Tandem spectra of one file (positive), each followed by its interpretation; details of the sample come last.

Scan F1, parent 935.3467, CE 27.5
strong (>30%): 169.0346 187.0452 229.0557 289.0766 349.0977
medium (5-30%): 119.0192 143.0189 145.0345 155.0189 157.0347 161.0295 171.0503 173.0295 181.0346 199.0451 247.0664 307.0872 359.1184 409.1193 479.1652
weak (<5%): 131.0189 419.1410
Unassigned.

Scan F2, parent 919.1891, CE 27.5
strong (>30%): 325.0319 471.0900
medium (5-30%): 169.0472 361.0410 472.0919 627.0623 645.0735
The ion is C42H40NaO22+. Likely class: Flavonoids.
Assigned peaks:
m/z 169.0472 C6H10NaO4+
m/z 325.0319 C15H10NaO7+
m/z 361.0410 C13H13O12+
m/z 471.0900 C21H20NaO11+
m/z 627.0623 C28H19O17+
m/z 645.0735 C28H21O18+

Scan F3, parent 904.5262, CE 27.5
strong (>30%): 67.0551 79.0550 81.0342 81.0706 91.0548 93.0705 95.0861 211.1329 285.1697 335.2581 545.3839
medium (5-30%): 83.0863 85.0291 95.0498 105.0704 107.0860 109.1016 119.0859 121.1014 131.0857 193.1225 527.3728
C45H78NO17+; most likely C45H74O17 as [M+NH4]+. No structure assigned.
Assigned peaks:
m/z 67.0551 C5H7+
m/z 79.0550 C6H7+
m/z 81.0342 C5H5O+
m/z 81.0706 C6H9+
m/z 83.0863 C6H11+
m/z 85.0291 C4H5O2+
m/z 91.0548 C7H7+
m/z 93.0705 C7H9+
m/z 95.0498 C6H7O+
m/z 95.0861 C7H11+
m/z 105.0704 C8H9+
m/z 107.0860 C8H11+
m/z 109.1016 C8H13+
m/z 119.0859 C9H11+
m/z 121.1014 C9H13+
m/z 131.0857 C10H11+
m/z 193.1225 C12H17O2+
m/z 211.1329 C12H19O3+
m/z 285.1697 C15H25O5+
m/z 335.2581 C21H35O3+
m/z 527.3728 C33H51O5+
m/z 545.3839 C33H53O6+

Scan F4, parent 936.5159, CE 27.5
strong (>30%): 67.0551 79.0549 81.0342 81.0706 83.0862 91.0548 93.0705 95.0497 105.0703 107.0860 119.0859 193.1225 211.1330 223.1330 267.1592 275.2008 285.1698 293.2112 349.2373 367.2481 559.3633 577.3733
C45H78NO19+; most likely C45H74O19 as [M+NH4]+. No structure assigned.
Assigned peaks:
m/z 67.0551 C5H7+
m/z 79.0549 C6H7+
m/z 81.0342 C5H5O+
m/z 81.0706 C6H9+
m/z 83.0862 C6H11+
m/z 91.0548 C7H7+
m/z 93.0705 C7H9+
m/z 95.0497 C6H7O+
m/z 105.0703 C8H9+
m/z 107.0860 C8H11+
m/z 119.0859 C9H11+
m/z 193.1225 C12H17O2+
m/z 211.1330 C12H19O3+
m/z 223.1330 C13H19O3+
m/z 267.1592 C15H23O4+
m/z 275.2008 C18H27O2+
m/z 285.1698 C15H25O5+
m/z 293.2112 C18H29O3+
m/z 349.2373 C21H33O4+
m/z 367.2481 C21H35O5+
m/z 559.3633 C33H51O7+
m/z 577.3733 C33H53O8+

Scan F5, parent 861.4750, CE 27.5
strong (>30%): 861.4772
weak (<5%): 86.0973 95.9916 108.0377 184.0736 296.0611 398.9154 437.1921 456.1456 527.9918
No annotation.

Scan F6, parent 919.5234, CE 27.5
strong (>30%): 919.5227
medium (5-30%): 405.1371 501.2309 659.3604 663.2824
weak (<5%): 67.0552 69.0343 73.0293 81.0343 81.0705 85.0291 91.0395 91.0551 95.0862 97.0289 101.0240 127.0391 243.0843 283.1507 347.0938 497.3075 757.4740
C44H80NaO18+; most likely C44H80O18 as [M+Na]+. No structure assigned. Likely class: Saccharolipids.
Assigned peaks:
m/z 67.0552 C5H7+
m/z 69.0343 C4H5O+
m/z 73.0293 C3H5O2+
m/z 81.0343 C5H5O+
m/z 81.0705 C6H9+
m/z 85.0291 C4H5O2+
m/z 91.0395 C3H7O3+
m/z 91.0551 C7H7+
m/z 95.0862 C7H11+
m/z 97.0289 C5H5O2+
m/z 101.0240 C4H5O3+
m/z 127.0391 C6H7O3+
m/z 243.0843 C9H16NaO6+
m/z 405.1371 C15H26NaO11+
m/z 501.2309 C22H38NaO11+
m/z 659.3604 C31H56NaO13+
m/z 663.2824 C28H48NaO16+
m/z 919.5227 C44H80NaO18+ (precursor)

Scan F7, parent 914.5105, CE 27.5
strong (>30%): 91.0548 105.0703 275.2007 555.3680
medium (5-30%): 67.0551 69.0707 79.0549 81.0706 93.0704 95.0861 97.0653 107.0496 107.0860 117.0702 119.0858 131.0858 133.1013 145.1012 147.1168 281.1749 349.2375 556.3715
C46H76NO17+; most likely C46H72O17 as [M+NH4]+. No structure assigned.
Assigned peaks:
m/z 67.0551 C5H7+
m/z 69.0707 C5H9+
m/z 79.0549 C6H7+
m/z 81.0706 C6H9+
m/z 91.0548 C7H7+
m/z 93.0704 C7H9+
m/z 95.0861 C7H11+
m/z 97.0653 C6H9O+
m/z 105.0703 C8H9+
m/z 107.0496 C7H7O+
m/z 107.0860 C8H11+
m/z 117.0702 C9H9+
m/z 119.0858 C9H11+
m/z 131.0858 C10H11+
m/z 133.1013 C10H13+
m/z 145.1012 C11H13+
m/z 147.1168 C11H15+
m/z 275.2007 C18H27O2+
m/z 281.1749 C16H25O4+
m/z 349.2375 C21H33O4+
m/z 555.3680 C34H51O6+

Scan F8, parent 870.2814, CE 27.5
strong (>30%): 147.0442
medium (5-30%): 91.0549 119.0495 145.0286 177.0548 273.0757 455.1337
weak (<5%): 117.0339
C42H48NO19+; most likely C42H44O19 as [M+NH4]+. No structure assigned.
Assigned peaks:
m/z 91.0549 C7H7+
m/z 117.0339 C8H5O+
m/z 119.0495 C8H7O+
m/z 145.0286 C9H5O2+
m/z 147.0442 C9H7O2+
m/z 177.0548 C10H9O3+
m/z 273.0757 C15H13O5+
m/z 455.1337 C24H23O9+

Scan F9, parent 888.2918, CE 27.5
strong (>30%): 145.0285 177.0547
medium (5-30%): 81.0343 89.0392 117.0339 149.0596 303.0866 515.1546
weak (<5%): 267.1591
C42H50NO20+; most likely C42H46O20 as [M+NH4]+. No structure assigned.
Assigned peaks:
m/z 81.0343 C5H5O+
m/z 89.0392 C7H5+
m/z 117.0339 C8H5O+
m/z 145.0285 C9H5O2+
m/z 149.0596 C9H9O2+
m/z 177.0547 C10H9O3+
m/z 267.1591 C15H23O4+
m/z 303.0866 C16H15O6+
m/z 515.1546 C26H27O11+
Ranked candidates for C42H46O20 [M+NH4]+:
Quiquesetinerviuside a, COc1cc(C=CC(=O)OCC2OC(CO)(OC3OC(CO)C(OC(=O)C=Cc4ccc(O)c(OC)c4)C(O)C3O)C(OC(=O)C=Cc3ccc(O)c(OC)c3)C2O)ccc1O (0.09)
COc1cc(C=CC(=O)OCC2OC(CO)(OC3OC(CO)C(O)C(O)C3OC(=O)C=Cc3ccc(O)c(OC)c3)C(OC(=O)C=Cc3ccc(O)c(OC)c3)C2O)ccc1O (0.08)
COc1cc(C=CC(=O)OC2C(CO)OC(OC3(CO)OC(CO)C(OC(=O)C=Cc4ccc(O)c(OC)c4)C3OC(=O)C=Cc3ccc(O)c(OC)c3)C(O)C2O)ccc1O (0.03)
not listed (0.80)

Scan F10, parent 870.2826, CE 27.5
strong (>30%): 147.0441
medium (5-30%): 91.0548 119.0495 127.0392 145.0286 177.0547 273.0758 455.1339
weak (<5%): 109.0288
C42H48NO19+; most likely C42H44O19 as [M+NH4]+. No structure assigned.
Assigned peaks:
m/z 91.0548 C7H7+
m/z 109.0288 C6H5O2+
m/z 119.0495 C8H7O+
m/z 127.0392 C6H7O3+
m/z 145.0286 C9H5O2+
m/z 147.0441 C9H7O2+
m/z 177.0547 C10H9O3+
m/z 273.0758 C15H13O5+
m/z 455.1339 C24H23O9+

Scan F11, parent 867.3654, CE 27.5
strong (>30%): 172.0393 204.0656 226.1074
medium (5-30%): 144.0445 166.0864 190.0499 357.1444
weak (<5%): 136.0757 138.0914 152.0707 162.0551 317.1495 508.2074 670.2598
Unknown.

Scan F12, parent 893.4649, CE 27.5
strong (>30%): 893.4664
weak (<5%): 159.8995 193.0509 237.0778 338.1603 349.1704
Unknown.

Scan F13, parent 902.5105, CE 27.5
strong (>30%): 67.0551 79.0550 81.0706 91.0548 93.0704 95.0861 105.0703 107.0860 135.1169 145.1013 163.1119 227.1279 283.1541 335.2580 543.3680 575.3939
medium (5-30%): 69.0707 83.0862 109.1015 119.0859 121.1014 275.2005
C45H76NO17+; most likely C45H72O17 as [M+NH4]+. No structure assigned.
Assigned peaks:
m/z 67.0551 C5H7+
m/z 69.0707 C5H9+
m/z 79.0550 C6H7+
m/z 81.0706 C6H9+
m/z 83.0862 C6H11+
m/z 91.0548 C7H7+
m/z 93.0704 C7H9+
m/z 95.0861 C7H11+
m/z 105.0703 C8H9+
m/z 107.0860 C8H11+
m/z 109.1015 C8H13+
m/z 119.0859 C9H11+
m/z 121.1014 C9H13+
m/z 135.1169 C10H15+
m/z 145.1013 C11H13+
m/z 163.1119 C11H15O+
m/z 227.1279 C12H19O4+
m/z 275.2005 C18H27O2+
m/z 283.1541 C15H23O5+
m/z 335.2580 C21H35O3+
m/z 543.3680 C33H51O6+
m/z 575.3939 C34H55O7+

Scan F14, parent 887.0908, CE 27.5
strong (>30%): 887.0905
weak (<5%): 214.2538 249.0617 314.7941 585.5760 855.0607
Unassigned.

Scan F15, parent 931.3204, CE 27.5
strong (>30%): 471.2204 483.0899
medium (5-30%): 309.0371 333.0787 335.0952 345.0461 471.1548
Not annotated.

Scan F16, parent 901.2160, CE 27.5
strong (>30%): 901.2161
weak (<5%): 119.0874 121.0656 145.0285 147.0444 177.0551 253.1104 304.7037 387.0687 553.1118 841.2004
Unknown.

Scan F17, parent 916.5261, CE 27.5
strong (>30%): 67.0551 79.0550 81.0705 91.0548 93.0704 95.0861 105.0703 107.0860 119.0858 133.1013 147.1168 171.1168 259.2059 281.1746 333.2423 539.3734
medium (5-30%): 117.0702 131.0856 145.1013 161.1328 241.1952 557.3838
C46H78NO17+; most likely C46H74O17 as [M+NH4]+. No structure assigned.
Assigned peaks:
m/z 67.0551 C5H7+
m/z 79.0550 C6H7+
m/z 81.0705 C6H9+
m/z 91.0548 C7H7+
m/z 93.0704 C7H9+
m/z 95.0861 C7H11+
m/z 105.0703 C8H9+
m/z 107.0860 C8H11+
m/z 117.0702 C9H9+
m/z 119.0858 C9H11+
m/z 131.0856 C10H11+
m/z 133.1013 C10H13+
m/z 145.1013 C11H13+
m/z 147.1168 C11H15+
m/z 161.1328 C12H17+
m/z 171.1168 C13H15+
m/z 241.1952 C18H25+
m/z 259.2059 C18H27O+
m/z 281.1746 C16H25O4+
m/z 333.2423 C21H33O3+
m/z 539.3734 C34H51O5+
m/z 557.3838 C34H53O6+

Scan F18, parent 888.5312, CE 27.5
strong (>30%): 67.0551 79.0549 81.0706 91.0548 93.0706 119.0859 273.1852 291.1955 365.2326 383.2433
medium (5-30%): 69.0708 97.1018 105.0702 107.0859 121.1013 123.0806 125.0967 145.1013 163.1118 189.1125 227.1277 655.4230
C45H78NO16+; most likely C45H74O16 as [M+NH4]+. No structure assigned.
Assigned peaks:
m/z 67.0551 C5H7+
m/z 69.0708 C5H9+
m/z 79.0549 C6H7+
m/z 81.0706 C6H9+
m/z 91.0548 C7H7+
m/z 93.0706 C7H9+
m/z 97.1018 C7H13+
m/z 105.0702 C8H9+
m/z 107.0859 C8H11+
m/z 119.0859 C9H11+
m/z 121.1013 C9H13+
m/z 123.0806 C8H11O+
m/z 125.0967 C8H13O+
m/z 145.1013 C11H13+
m/z 163.1118 C11H15O+
m/z 189.1125 C9H17O4+
m/z 227.1277 C12H19O4+
m/z 273.1852 C18H25O2+
m/z 291.1955 C18H27O3+
m/z 365.2326 C21H33O5+
m/z 383.2433 C21H35O6+

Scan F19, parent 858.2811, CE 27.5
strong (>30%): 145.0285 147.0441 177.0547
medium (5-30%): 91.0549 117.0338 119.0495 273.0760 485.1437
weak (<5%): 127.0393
C41H48NO19+; most likely C41H44O19 as [M+NH4]+. No structure assigned. Likely class: Cinnamic acids and derivatives.
Assigned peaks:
m/z 91.0549 C7H7+
m/z 117.0338 C8H5O+
m/z 119.0495 C8H7O+
m/z 127.0393 C6H7O3+
m/z 145.0285 C9H5O2+
m/z 147.0441 C9H7O2+
m/z 177.0547 C10H9O3+
m/z 273.0760 C15H13O5+
m/z 485.1437 C25H25O10+
Ranked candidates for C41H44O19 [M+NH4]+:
COc1cc(C=CC(=O)OCC2OC(OC3(CO)OC(COC(=O)C=Cc4ccc(O)c(OC)c4)C(O)C3OC(=O)C=Cc3ccc(O)cc3)C(O)C(O)C2O)ccc1O (in silico) (0.12)
not listed (0.88)

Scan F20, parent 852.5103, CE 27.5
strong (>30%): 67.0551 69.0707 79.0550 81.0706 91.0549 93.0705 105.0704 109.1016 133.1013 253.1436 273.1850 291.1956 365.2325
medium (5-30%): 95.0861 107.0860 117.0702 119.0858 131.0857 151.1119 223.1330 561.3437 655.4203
C45H74NO14+; most likely C45H70O14 as [M+NH4]+. No structure assigned.
Assigned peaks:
m/z 67.0551 C5H7+
m/z 69.0707 C5H9+
m/z 79.0550 C6H7+
m/z 81.0706 C6H9+
m/z 91.0549 C7H7+
m/z 93.0705 C7H9+
m/z 95.0861 C7H11+
m/z 105.0704 C8H9+
m/z 107.0860 C8H11+
m/z 109.1016 C8H13+
m/z 117.0702 C9H9+
m/z 119.0858 C9H11+
m/z 131.0857 C10H11+
m/z 133.1013 C10H13+
m/z 151.1119 C10H15O+
m/z 223.1330 C13H19O3+
m/z 253.1436 C14H21O4+
m/z 273.1850 C18H25O2+
m/z 291.1956 C18H27O3+
m/z 365.2325 C21H33O5+
m/z 561.3437 C32H49O8+
m/z 655.4203 C39H59O8+

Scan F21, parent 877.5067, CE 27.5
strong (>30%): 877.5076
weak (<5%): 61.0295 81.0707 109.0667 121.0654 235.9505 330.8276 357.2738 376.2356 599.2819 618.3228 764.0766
Unknown.

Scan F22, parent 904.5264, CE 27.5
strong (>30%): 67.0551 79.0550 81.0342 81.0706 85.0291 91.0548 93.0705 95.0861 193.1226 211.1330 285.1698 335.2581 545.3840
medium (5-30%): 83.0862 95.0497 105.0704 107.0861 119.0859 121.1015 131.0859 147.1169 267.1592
C45H78NO17+; most likely C45H74O17 as [M+NH4]+. No structure assigned.
Assigned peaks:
m/z 67.0551 C5H7+
m/z 79.0550 C6H7+
m/z 81.0342 C5H5O+
m/z 81.0706 C6H9+
m/z 83.0862 C6H11+
m/z 85.0291 C4H5O2+
m/z 91.0548 C7H7+
m/z 93.0705 C7H9+
m/z 95.0497 C6H7O+
m/z 95.0861 C7H11+
m/z 105.0704 C8H9+
m/z 107.0861 C8H11+
m/z 119.0859 C9H11+
m/z 121.1015 C9H13+
m/z 131.0859 C10H11+
m/z 147.1169 C11H15+
m/z 193.1226 C12H17O2+
m/z 211.1330 C12H19O3+
m/z 267.1592 C15H23O4+
m/z 285.1698 C15H25O5+
m/z 335.2581 C21H35O3+
m/z 545.3840 C33H53O6+

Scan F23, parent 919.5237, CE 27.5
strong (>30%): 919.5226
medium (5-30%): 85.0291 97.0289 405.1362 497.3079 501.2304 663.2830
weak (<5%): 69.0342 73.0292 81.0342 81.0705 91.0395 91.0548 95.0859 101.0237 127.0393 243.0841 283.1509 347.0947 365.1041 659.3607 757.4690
C44H80NaO18+; most likely C44H80O18 as [M+Na]+. No structure assigned. Likely class: Saccharolipids.
Assigned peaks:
m/z 69.0342 C4H5O+
m/z 73.0292 C3H5O2+
m/z 81.0342 C5H5O+
m/z 81.0705 C6H9+
m/z 85.0291 C4H5O2+
m/z 91.0395 C3H7O3+
m/z 91.0548 C7H7+
m/z 95.0859 C7H11+
m/z 97.0289 C5H5O2+
m/z 101.0237 C4H5O3+
m/z 127.0393 C6H7O3+
m/z 243.0841 C9H16NaO6+
m/z 347.0947 C12H20NaO10+
m/z 405.1362 C15H26NaO11+
m/z 497.3079 C25H46NaO8+
m/z 501.2304 C22H38NaO11+
m/z 659.3607 C31H56NaO13+
m/z 663.2830 C28H48NaO16+
m/z 919.5226 C44H80NaO18+ (precursor)

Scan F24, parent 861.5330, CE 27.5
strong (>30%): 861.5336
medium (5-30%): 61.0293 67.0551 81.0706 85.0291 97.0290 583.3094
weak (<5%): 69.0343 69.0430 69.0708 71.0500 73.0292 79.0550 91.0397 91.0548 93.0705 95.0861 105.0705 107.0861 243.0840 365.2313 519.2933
C46H78NaO13+; most likely C46H78O13 as [M+Na]+. No structure assigned.
Assigned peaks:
m/z 61.0293 C2H5O2+
m/z 67.0551 C5H7+
m/z 69.0343 C4H5O+
m/z 69.0708 C5H9+
m/z 71.0500 C4H7O+
m/z 73.0292 C3H5O2+
m/z 79.0550 C6H7+
m/z 81.0706 C6H9+
m/z 85.0291 C4H5O2+
m/z 91.0397 C3H7O3+
m/z 91.0548 C7H7+
m/z 93.0705 C7H9+
m/z 95.0861 C7H11+
m/z 97.0290 C5H5O2+
m/z 105.0705 C8H9+
m/z 107.0861 C8H11+
m/z 243.0840 C9H16NaO6+
m/z 365.2313 C19H34NaO5+
m/z 519.2933 C27H44NaO8+
m/z 583.3094 C28H48NaO11+
m/z 861.5336 C46H78NaO13+ (precursor)

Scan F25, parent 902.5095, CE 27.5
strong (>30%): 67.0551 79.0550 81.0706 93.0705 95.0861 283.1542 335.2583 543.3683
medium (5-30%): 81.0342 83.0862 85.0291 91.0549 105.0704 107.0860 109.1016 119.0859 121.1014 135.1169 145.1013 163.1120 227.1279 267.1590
C45H76NO17+; most likely C45H72O17 as [M+NH4]+. No structure assigned.
Assigned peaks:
m/z 67.0551 C5H7+
m/z 79.0550 C6H7+
m/z 81.0342 C5H5O+
m/z 81.0706 C6H9+
m/z 83.0862 C6H11+
m/z 85.0291 C4H5O2+
m/z 91.0549 C7H7+
m/z 93.0705 C7H9+
m/z 95.0861 C7H11+
m/z 105.0704 C8H9+
m/z 107.0860 C8H11+
m/z 109.1016 C8H13+
m/z 119.0859 C9H11+
m/z 121.1014 C9H13+
m/z 135.1169 C10H15+
m/z 145.1013 C11H13+
m/z 163.1120 C11H15O+
m/z 227.1279 C12H19O4+
m/z 267.1590 C15H23O4+
m/z 283.1542 C15H23O5+
m/z 335.2583 C21H35O3+
m/z 543.3683 C33H51O6+

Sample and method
Organism listed for the study: Persicaria chinensis
MS platform: Q Exactive
Data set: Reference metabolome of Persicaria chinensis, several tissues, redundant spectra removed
